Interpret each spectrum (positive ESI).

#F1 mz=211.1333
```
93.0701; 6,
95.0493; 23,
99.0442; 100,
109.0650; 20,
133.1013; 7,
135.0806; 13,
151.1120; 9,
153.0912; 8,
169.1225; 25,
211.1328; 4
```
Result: Composition C12H19O3+; not identified further. (p = 1.00). tR 2.2 min.
Peaks: 211.1328: C12H19O3+ (precursor) | 169.1225: C10H17O2+ | 153.0912: C9H13O2+ | 151.1120: C10H15O+ | 135.0806: C9H11O+ | 133.1013: C10H13+ | 109.0650: C7H9O+ | 99.0442: C5H7O2+ | 95.0493: C6H7O+ | 93.0701: C7H9+

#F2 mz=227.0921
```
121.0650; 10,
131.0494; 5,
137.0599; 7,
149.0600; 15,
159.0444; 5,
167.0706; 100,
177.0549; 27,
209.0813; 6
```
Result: Composition C11H15O5+; not identified further. (p = 1.00). tR 2.5 min.
Peaks: 209.0813: C11H13O4+ | 177.0549: C10H9O3+ | 167.0706: C9H11O3+ | 159.0444: C10H7O2+ | 149.0600: C9H9O2+ | 137.0599: C8H9O2+ | 131.0494: C9H7O+ | 121.0650: C8H9O+

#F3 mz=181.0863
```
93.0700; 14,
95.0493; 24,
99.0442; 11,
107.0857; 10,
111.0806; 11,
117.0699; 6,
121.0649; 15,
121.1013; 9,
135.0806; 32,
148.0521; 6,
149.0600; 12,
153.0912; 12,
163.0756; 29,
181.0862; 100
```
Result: Composition C10H13O3+; not identified further. (p = 1.00). tR 2.4 min.
Peaks: 181.0862: C10H13O3+ (precursor) | 163.0756: C10H11O2+ | 153.0912: C9H13O2+ | 149.0600: C9H9O2+ | 148.0521: C9H8O2+• | 135.0806: C9H11O+ | 121.0649: C8H9O+ | 117.0699: C9H9+ | 111.0806: C7H11O+ | 107.0857: C8H11+ | 99.0442: C5H7O2+ | 95.0493: C6H7O+ | 93.0700: C7H9+

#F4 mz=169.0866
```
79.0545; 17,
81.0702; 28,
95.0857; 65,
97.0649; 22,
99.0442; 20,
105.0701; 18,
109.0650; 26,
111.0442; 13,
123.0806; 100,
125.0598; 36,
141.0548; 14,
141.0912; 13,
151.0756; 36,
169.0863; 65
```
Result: Composition C9H13O3+; not identified further. (p = 0.99). tR 2.4 min.
Peaks: 169.0863: C9H13O3+ (precursor) | 151.0756: C9H11O2+ | 141.0912: C8H13O2+ | 141.0548: C7H9O3+ | 125.0598: C7H9O2+ | 123.0806: C8H11O+ | 111.0442: C6H7O2+ | 109.0650: C7H9O+ | 105.0701: C8H9+ | 99.0442: C5H7O2+ | 97.0649: C6H9O+ | 95.0857: C7H11+ | 81.0702: C6H9+ | 79.0545: C6H7+

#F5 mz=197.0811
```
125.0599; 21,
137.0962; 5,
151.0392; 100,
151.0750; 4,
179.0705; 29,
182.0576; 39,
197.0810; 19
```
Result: Composition C10H13O4+; not identified further. Likely class: Organooxygen compounds. (p = 1.00). tR 2.1 min.
Peaks: 197.0810: C10H13O4+ (precursor) | 182.0576: C9H10O4+• | 179.0705: C10H11O3+ | 151.0750: C9H11O2+ | 151.0392: C8H7O3+ | 125.0599: C7H9O2+

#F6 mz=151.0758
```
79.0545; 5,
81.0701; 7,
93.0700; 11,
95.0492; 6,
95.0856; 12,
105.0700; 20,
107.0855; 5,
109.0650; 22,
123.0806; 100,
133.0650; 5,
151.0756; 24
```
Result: Composition C9H11O2+; not identified further. Possibly formed in the source. (p = 1.00). tR 2.2 min.
Peaks: 151.0756: C9H11O2+ (precursor) | 133.0650: C9H9O+ | 123.0806: C8H11O+ | 109.0650: C7H9O+ | 107.0855: C8H11+ | 105.0700: C8H9+ | 95.0856: C7H11+ | 95.0492: C6H7O+ | 93.0700: C7H9+ | 81.0701: C6H9+ | 79.0545: C6H7+

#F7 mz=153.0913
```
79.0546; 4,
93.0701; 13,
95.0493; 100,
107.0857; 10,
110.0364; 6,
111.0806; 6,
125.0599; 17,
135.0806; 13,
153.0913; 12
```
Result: Composition C9H13O2+; not identified further. (p = 1.00). tR 2.0 min.
Peaks: 153.0913: C9H13O2+ (precursor) | 135.0806: C9H11O+ | 125.0599: C7H9O2+ | 111.0806: C7H11O+ | 107.0857: C8H11+ | 95.0493: C6H7O+ | 93.0701: C7H9+ | 79.0546: C6H7+

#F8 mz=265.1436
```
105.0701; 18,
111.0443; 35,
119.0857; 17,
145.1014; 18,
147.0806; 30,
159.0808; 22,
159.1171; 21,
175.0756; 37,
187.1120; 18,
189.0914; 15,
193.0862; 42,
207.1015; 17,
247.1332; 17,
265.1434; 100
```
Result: Composition C15H21O4+; not identified further. (p = 1.00). tR 2.5 min.
Peaks: 265.1434: C15H21O4+ (precursor) | 247.1332: C15H19O3+ | 207.1015: C12H15O3+ | 193.0862: C11H13O3+ | 189.0914: C12H13O2+ | 187.1120: C13H15O+ | 175.0756: C11H11O2+ | 159.1171: C12H15+ | 159.0808: C11H11O+ | 147.0806: C10H11O+ | 145.1014: C11H13+ | 119.0857: C9H11+ | 111.0443: C6H7O2+ | 105.0701: C8H9+

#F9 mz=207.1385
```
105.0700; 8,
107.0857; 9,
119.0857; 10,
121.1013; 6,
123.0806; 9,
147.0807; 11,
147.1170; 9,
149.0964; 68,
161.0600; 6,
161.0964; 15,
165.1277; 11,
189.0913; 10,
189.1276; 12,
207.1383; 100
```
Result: Composition C13H19O2+; not identified further. (p = 1.00). tR 2.5 min.
Peaks: 207.1383: C13H19O2+ (precursor) | 189.1276: C13H17O+ | 165.1277: C11H17O+ | 161.0964: C11H13O+ | 149.0964: C10H13O+ | 147.1170: C11H15+ | 147.0807: C10H11O+ | 123.0806: C8H11O+ | 121.1013: C9H13+ | 119.0857: C9H11+ | 107.0857: C8H11+ | 105.0700: C8H9+

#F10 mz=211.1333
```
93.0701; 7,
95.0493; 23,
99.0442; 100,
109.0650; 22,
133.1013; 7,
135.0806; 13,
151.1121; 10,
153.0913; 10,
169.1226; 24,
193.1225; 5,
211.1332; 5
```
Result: Composition C12H19O3+; not identified further. (p = 1.00). tR 2.3 min.
Peaks: 211.1332: C12H19O3+ (precursor) | 193.1225: C12H17O2+ | 169.1226: C10H17O2+ | 153.0913: C9H13O2+ | 151.1121: C10H15O+ | 135.0806: C9H11O+ | 133.1013: C10H13+ | 109.0650: C7H9O+ | 99.0442: C5H7O2+ | 95.0493: C6H7O+ | 93.0701: C7H9+

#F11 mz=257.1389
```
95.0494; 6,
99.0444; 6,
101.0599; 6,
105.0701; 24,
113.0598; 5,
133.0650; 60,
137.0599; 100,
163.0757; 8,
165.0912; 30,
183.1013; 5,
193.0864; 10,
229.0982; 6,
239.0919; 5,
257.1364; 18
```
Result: C13H21O5+; most likely C13H20O5 as [M+H]+. No structure assigned. (p = 0.95). tR 2.3 min.
Peaks: 257.1364: C13H21O5+ (precursor) | 193.0864: C11H13O3+ | 183.1013: C10H15O3+ | 165.0912: C10H13O2+ | 163.0757: C10H11O2+ | 137.0599: C8H9O2+ | 133.0650: C9H9O+ | 113.0598: C6H9O2+ | 105.0701: C8H9+ | 101.0599: C5H9O2+ | 99.0444: C5H7O2+ | 95.0494: C6H7O+
Candidates for C13H20O5 [M+H]+, with the chance of each: 0.17 2-[4-(3-Hydroxypropyl)-2-methoxyphenoxy]-1,3-propanediol, COc1cc(CCCO)ccc1OC(CO)CO | 0.83 none of these

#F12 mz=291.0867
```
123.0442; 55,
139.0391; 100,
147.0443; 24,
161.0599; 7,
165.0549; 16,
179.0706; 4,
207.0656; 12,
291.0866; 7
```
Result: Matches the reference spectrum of epicatechin. Formula C15H14O6, ion [M+H]+, structure Oc1cc(O)c2c(c1)OC(c1ccc(O)c(O)c1)C(O)C2. The spectrum does not separate it from 3`,4,4`,5,7-Pentahydroxyflavan (Oc1cc(O)c2c(c1)OC(c1ccc(O)c(O)c1)CC2O). tR 1.9 min.
Peaks: 291.0866: C15H15O6+ (precursor) | 207.0656: C11H11O4+ | 179.0706: C10H11O3+ | 165.0549: C9H9O3+ | 161.0599: C10H9O2+ | 147.0443: C9H7O2+ | 139.0391: C7H7O3+ | 123.0442: C7H7O2+

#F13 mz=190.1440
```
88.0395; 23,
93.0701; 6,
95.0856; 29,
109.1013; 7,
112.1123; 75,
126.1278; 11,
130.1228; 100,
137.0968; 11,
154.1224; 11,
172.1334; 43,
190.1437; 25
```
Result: C9H20NO3+; most likely C9H19NO3 as [M+H]+. No structure assigned. Likely class: Carboxylic acids and derivatives. (p = 0.99). tR 1.9 min.
Peaks: 190.1437: C9H20NO3+ (precursor) | 172.1334: C9H18NO2+ | 154.1224: C9H16NO+ | 137.0968: C9H13O+ | 130.1228: C7H16NO+ | 126.1278: C8H16N+ | 112.1123: C7H14N+ | 109.1013: C8H13+ | 95.0856: C7H11+ | 93.0701: C7H9+ | 88.0395: C3H6NO2+
Candidates for C9H19NO3 [M+H]+, with the chance of each: 0.19 CCCCCC(O)C(N)CC(=O)O (in silico) | 0.03 CCCCC(O)CC(N)CC(=O)O (in silico) | 0.78 none of these

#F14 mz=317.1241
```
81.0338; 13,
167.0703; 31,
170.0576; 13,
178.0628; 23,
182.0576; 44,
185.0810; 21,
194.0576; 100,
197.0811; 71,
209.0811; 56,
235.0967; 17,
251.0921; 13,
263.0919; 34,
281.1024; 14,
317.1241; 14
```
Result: C14H21O8+; most likely C14H20O8 as [M+H]+. No structure assigned. (p = 0.97). tR 2.2 min.
Peaks: 317.1241: C14H21O8+ (precursor) | 281.1024: C14H17O6+ | 263.0919: C14H15O5+ | 251.0921: C13H15O5+ | 235.0967: C13H15O4+ | 209.0811: C11H13O4+ | 197.0811: C10H13O4+ | 194.0576: C10H10O4+• | 185.0810: C9H13O4+ | 182.0576: C9H10O4+• | 178.0628: C10H10O3+• | 170.0576: C8H10O4+• | 167.0703: C9H11O3+ | 81.0338: C5H5O+

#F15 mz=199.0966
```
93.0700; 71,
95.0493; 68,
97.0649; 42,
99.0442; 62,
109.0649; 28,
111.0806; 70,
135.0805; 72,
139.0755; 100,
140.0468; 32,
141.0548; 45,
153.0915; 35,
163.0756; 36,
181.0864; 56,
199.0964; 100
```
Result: C10H15O4+; most likely C10H14O4 as [M+H]+. No structure assigned. (p = 0.86). tR 1.8 min.
Peaks: 199.0964: C10H15O4+ (precursor) | 181.0864: C10H13O3+ | 163.0756: C10H11O2+ | 153.0915: C9H13O2+ | 141.0548: C7H9O3+ | 140.0468: C7H8O3+• | 139.0755: C8H11O2+ | 135.0805: C9H11O+ | 111.0806: C7H11O+ | 109.0649: C7H9O+ | 99.0442: C5H7O2+ | 97.0649: C6H9O+ | 95.0493: C6H7O+ | 93.0700: C7H9+

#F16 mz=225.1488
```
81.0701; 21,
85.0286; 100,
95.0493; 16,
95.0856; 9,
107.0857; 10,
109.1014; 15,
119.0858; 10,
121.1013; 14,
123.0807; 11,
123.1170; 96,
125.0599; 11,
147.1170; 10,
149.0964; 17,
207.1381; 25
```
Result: Composition C13H21O3+; not identified further. (p = 1.00). tR 2.2 min.
Peaks: 207.1381: C13H19O2+ | 149.0964: C10H13O+ | 147.1170: C11H15+ | 125.0599: C7H9O2+ | 123.1170: C9H15+ | 123.0807: C8H11O+ | 121.1013: C9H13+ | 119.0858: C9H11+ | 109.1014: C8H13+ | 107.0857: C8H11+ | 95.0856: C7H11+ | 95.0493: C6H7O+ | 85.0286: C4H5O2+ | 81.0701: C6H9+

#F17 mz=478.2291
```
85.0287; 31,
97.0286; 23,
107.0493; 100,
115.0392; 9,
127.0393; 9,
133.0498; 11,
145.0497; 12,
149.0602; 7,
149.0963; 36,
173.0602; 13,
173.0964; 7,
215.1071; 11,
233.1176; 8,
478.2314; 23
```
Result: [M+NH4]+ of C21H32O11: CC(CCc1ccc(O)cc1)OC1OC(COC2OCC(O)(CO)C2O)C(O)C(O)C1O, or an isomer much like it. (p = 0.96). tR 2.5 min.
Peaks: 478.2314: C21H36NO11+ (precursor) | 233.1176: C14H17O3+ | 215.1071: C14H15O2+ | 173.0964: C12H13O+ | 173.0602: C11H9O2+ | 149.0963: C10H13O+ | 149.0602: C9H9O2+ | 145.0497: C6H9O4+ | 133.0498: C5H9O4+ | 127.0393: C6H7O3+ | 115.0392: C5H7O3+ | 107.0493: C7H7O+ | 97.0286: C5H5O2+ | 85.0287: C4H5O2+
Candidates for C21H32O11 [M+NH4]+, with the chance of each: 0.20 CC(CCc1ccc(O)cc1)OC1OC(COC2OC(CO)C(O)C2O)C(O)C(O)C1O | 0.08 CC(CCc1ccc(O)cc1)OC1OC(COC2OCC(O)(CO)C2O)C(O)C(O)C1O | 0.07 CC(CCc1ccc(O)cc1)OC1OC(COC2OCC(O)C(O)C2O)C(O)C(O)C1O | 0.65 none of these

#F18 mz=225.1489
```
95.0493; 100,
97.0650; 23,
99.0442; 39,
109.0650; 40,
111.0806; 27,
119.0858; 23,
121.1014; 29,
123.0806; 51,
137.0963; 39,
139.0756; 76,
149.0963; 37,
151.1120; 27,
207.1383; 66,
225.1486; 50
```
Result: C13H21O3+; most likely C13H20O3 as [M+H]+. No structure assigned. (p = 0.76). tR 2.5 min.
Peaks: 225.1486: C13H21O3+ (precursor) | 207.1383: C13H19O2+ | 151.1120: C10H15O+ | 149.0963: C10H13O+ | 139.0756: C8H11O2+ | 137.0963: C9H13O+ | 123.0806: C8H11O+ | 121.1014: C9H13+ | 119.0858: C9H11+ | 111.0806: C7H11O+ | 109.0650: C7H9O+ | 99.0442: C5H7O2+ | 97.0650: C6H9O+ | 95.0493: C6H7O+

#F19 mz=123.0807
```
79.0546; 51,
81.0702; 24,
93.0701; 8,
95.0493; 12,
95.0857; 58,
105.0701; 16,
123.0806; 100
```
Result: Composition C8H11O+; not identified further. (p = 1.00). tR 2.3 min.
Peaks: 123.0806: C8H11O+ (precursor) | 105.0701: C8H9+ | 95.0857: C7H11+ | 95.0493: C6H7O+ | 93.0701: C7H9+ | 81.0702: C6H9+ | 79.0546: C6H7+

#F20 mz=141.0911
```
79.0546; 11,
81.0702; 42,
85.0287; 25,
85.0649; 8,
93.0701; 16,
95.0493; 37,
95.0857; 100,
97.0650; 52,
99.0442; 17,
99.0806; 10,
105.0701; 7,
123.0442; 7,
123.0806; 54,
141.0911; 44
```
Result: Composition C8H13O2+; not identified further. (p = 1.00). tR 2.0 min.
Peaks: 141.0911: C8H13O2+ (precursor) | 123.0806: C8H11O+ | 105.0701: C8H9+ | 99.0806: C6H11O+ | 99.0442: C5H7O2+ | 97.0650: C6H9O+ | 95.0857: C7H11+ | 95.0493: C6H7O+ | 93.0701: C7H9+ | 85.0649: C5H9O+ | 85.0287: C4H5O2+ | 81.0702: C6H9+ | 79.0546: C6H7+

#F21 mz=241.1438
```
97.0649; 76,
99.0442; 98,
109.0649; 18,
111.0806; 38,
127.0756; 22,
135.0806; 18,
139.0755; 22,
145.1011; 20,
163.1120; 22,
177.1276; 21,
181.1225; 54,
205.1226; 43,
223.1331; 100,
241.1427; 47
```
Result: Composition C13H21O4+; not identified further. (p = 0.99). tR 2.5 min.
Peaks: 241.1427: C13H21O4+ (precursor) | 223.1331: C13H19O3+ | 205.1226: C13H17O2+ | 181.1225: C11H17O2+ | 177.1276: C12H17O+ | 163.1120: C11H15O+ | 145.1011: C11H13+ | 139.0755: C8H11O2+ | 135.0806: C9H11O+ | 127.0756: C7H11O2+ | 111.0806: C7H11O+ | 109.0649: C7H9O+ | 99.0442: C5H7O2+ | 97.0649: C6H9O+

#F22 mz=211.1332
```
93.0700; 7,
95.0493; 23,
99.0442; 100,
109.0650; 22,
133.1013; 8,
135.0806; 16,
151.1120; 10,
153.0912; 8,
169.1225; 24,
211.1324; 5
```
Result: Composition C12H19O3+; not identified further. (p = 1.00). tR 2.1 min.
Peaks: 211.1324: C12H19O3+ (precursor) | 169.1225: C10H17O2+ | 153.0912: C9H13O2+ | 151.1120: C10H15O+ | 135.0806: C9H11O+ | 133.1013: C10H13+ | 109.0650: C7H9O+ | 99.0442: C5H7O2+ | 95.0493: C6H7O+ | 93.0700: C7H9+

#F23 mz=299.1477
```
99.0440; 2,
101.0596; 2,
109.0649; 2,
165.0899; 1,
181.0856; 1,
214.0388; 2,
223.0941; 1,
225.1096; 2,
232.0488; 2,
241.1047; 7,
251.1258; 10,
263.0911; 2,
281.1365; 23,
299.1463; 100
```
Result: C13H24NaO6+; most likely C13H24O6 as [M+Na]+. No structure assigned. (p = 0.90). tR 1.9 min.
Peaks: 299.1463: C13H24NaO6+ (precursor) | 281.1365: C13H22NaO5+ | 251.1258: C12H20NaO4+ | 241.1047: C10H18NaO5+ | 225.1096: C10H18NaO4+ | 223.0941: C10H16NaO4+ | 181.0856: C10H13O3+ | 109.0649: C7H9O+ | 101.0596: C5H9O2+ | 99.0440: C5H7O2+

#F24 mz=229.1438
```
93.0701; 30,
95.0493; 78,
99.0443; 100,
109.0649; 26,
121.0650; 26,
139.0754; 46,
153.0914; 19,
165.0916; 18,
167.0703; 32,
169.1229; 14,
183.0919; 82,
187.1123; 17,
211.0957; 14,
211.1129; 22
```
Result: Composition C12H21O4+; not identified further. Possibly formed in the source. (p = 0.97). tR 2.3 min.
Peaks: 169.1229: C10H17O2+ | 167.0703: C9H11O3+ | 165.0916: C10H13O2+ | 153.0914: C9H13O2+ | 139.0754: C8H11O2+ | 121.0650: C8H9O+ | 109.0649: C7H9O+ | 99.0443: C5H7O2+ | 95.0493: C6H7O+ | 93.0701: C7H9+

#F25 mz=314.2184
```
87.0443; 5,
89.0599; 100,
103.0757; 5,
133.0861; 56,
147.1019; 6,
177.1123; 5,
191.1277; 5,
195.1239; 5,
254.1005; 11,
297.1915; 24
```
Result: C13H32NO7+; most likely C13H28O7 as [M+NH4]+. No structure assigned. (p = 0.99). tR 2.3 min.
Peaks: 297.1915: C13H29O7+ | 195.1239: C8H19O5+ | 147.1019: C7H15O3+ | 133.0861: C6H13O3+ | 103.0757: C5H11O2+ | 89.0599: C4H9O2+ | 87.0443: C4H7O2+
Candidates for C13H28O7 [M+NH4]+, with the chance of each: 0.30 hexaethylene glycol monomethyl ether, COCCOCCOCCOCCOCCOCCO | 0.25 OCCCOCCOCCOCCOCCOCCO | 0.07 CC(O)COCCOCCOCCOCCOCCO | 0.38 none of these

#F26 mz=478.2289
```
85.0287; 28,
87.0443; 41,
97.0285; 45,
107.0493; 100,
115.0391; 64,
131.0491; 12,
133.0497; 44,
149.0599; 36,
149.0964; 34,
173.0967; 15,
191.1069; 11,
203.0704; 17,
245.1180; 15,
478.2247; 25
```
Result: [M+NH4]+ of C21H32O11; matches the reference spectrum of CC(CCc1ccc(O)cc1)OC1OC(COC2OCC(O)(CO)C2O)C(O)C(O)C1O. A positional isomer or stereoisomer could give the same spectrum. tR 2.3 min.
Peaks: 478.2247: C21H36NO11+ (precursor) | 245.1180: C15H17O3+ | 203.0704: C12H11O3+ | 191.1069: C12H15O2+ | 173.0967: C12H13O+ | 149.0964: C10H13O+ | 149.0599: C9H9O2+ | 133.0497: C5H9O4+ | 131.0491: C9H7O+ | 115.0391: C5H7O3+ | 107.0493: C7H7O+ | 97.0285: C5H5O2+ | 87.0443: C4H7O2+ | 85.0287: C4H5O2+

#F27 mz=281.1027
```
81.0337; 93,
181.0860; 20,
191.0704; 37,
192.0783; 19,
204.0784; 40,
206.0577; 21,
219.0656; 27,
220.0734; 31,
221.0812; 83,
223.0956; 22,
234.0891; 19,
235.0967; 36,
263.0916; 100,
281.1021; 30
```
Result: Composition C14H17O6+; not identified further. (p = 0.99). tR 2.1 min.
Peaks: 281.1021: C14H17O6+ (precursor) | 263.0916: C14H15O5+ | 235.0967: C13H15O4+ | 234.0891: C13H14O4+• | 221.0812: C12H13O4+ | 220.0734: C12H12O4+• | 219.0656: C12H11O4+ | 206.0577: C11H10O4+• | 204.0784: C12H12O3+• | 192.0783: C11H12O3+• | 191.0704: C11H11O3+ | 181.0860: C10H13O3+ | 81.0337: C5H5O+

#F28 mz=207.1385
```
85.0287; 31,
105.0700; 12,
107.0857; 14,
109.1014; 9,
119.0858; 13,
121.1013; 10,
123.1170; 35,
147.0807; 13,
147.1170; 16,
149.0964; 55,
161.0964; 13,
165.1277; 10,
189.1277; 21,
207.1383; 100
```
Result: Composition C13H19O2+; not identified further. (p = 0.99). tR 2.3 min.
Peaks: 207.1383: C13H19O2+ (precursor) | 189.1277: C13H17O+ | 165.1277: C11H17O+ | 161.0964: C11H13O+ | 149.0964: C10H13O+ | 147.1170: C11H15+ | 147.0807: C10H11O+ | 123.1170: C9H15+ | 121.1013: C9H13+ | 119.0858: C9H11+ | 109.1014: C8H13+ | 107.0857: C8H11+ | 105.0700: C8H9+ | 85.0287: C4H5O2+

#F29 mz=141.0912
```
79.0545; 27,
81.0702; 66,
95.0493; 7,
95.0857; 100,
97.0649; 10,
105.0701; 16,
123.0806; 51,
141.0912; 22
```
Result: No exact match. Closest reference: Terrein, CC=CC1=CC(=O)C(O)C1O ([M+H]+ 155.0703), shifted by -13.9793 (+H2 -O). Likely C8H12O2, observed as [M+H]+. Reads as a carbonyl reduced to CH2. tR 2.4 min.
Peaks: 141.0912: C8H13O2+ (precursor) | 123.0806: C8H11O+ | 105.0701: C8H9+ | 97.0649: C6H9O+ | 95.0857: C7H11+ | 95.0493: C6H7O+ | 81.0702: C6H9+ | 79.0545: C6H7+

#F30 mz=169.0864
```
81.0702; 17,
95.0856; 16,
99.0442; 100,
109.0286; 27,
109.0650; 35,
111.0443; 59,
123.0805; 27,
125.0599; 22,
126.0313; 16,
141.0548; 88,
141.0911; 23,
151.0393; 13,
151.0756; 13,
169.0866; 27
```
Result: C9H13O3+; most likely C9H12O3 as [M+H]+. No structure assigned. (p = 0.74). tR 1.9 min.
Peaks: 169.0866: C9H13O3+ (precursor) | 151.0756: C9H11O2+ | 141.0911: C8H13O2+ | 141.0548: C7H9O3+ | 126.0313: C6H6O3+• | 125.0599: C7H9O2+ | 123.0805: C8H11O+ | 111.0443: C6H7O2+ | 109.0650: C7H9O+ | 109.0286: C6H5O2+ | 99.0442: C5H7O2+ | 95.0856: C7H11+ | 81.0702: C6H9+
Candidates for C9H12O3 [M+H]+, with the chance of each: 0.05 Epoxyoxophorone, CC1(C)CC(=O)C2OC2(C)C1=O | 0.05 2-ethylidene-3-(2-oxoethyl)pentanedial, CC=C(C=O)C(CC=O)CC=O | 0.04 Salinilactone F, CCCC(=O)C12CC1COC2=O | 0.86 none of these

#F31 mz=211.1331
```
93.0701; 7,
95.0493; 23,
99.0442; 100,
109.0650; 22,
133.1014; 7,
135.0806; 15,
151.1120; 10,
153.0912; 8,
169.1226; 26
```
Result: Composition C12H19O3+; not identified further. (p = 1.00). tR 2.0 min.
Peaks: 169.1226: C10H17O2+ | 153.0912: C9H13O2+ | 151.1120: C10H15O+ | 135.0806: C9H11O+ | 133.1014: C10H13+ | 109.0650: C7H9O+ | 99.0442: C5H7O2+ | 95.0493: C6H7O+ | 93.0701: C7H9+

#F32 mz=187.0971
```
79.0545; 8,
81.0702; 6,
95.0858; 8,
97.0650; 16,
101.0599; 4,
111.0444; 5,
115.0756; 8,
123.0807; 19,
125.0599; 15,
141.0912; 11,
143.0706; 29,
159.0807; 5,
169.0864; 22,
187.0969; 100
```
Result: Composition C9H15O4+; not identified further. (p = 1.00). tR 2.3 min.
Peaks: 187.0969: C9H15O4+ (precursor) | 169.0864: C9H13O3+ | 143.0706: C7H11O3+ | 141.0912: C8H13O2+ | 125.0599: C7H9O2+ | 123.0807: C8H11O+ | 115.0756: C6H11O2+ | 111.0444: C6H7O2+ | 101.0599: C5H9O2+ | 97.0650: C6H9O+ | 95.0858: C7H11+ | 81.0702: C6H9+ | 79.0545: C6H7+

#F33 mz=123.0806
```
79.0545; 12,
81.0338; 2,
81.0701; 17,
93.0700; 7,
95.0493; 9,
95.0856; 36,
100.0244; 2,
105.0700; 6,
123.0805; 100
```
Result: Composition C8H11O+; not identified further. (p = 1.00). tR 2.2 min.
Peaks: 123.0805: C8H11O+ (precursor) | 105.0700: C8H9+ | 95.0856: C7H11+ | 95.0493: C6H7O+ | 93.0700: C7H9+ | 81.0701: C6H9+ | 81.0338: C5H5O+ | 79.0545: C6H7+

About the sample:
Source given for the study: Homo sapiens
MS platform: Q Exactive
Extract: ethanol
Material: surface swab
Setting: house
Title: Homechem LCMS data
Repository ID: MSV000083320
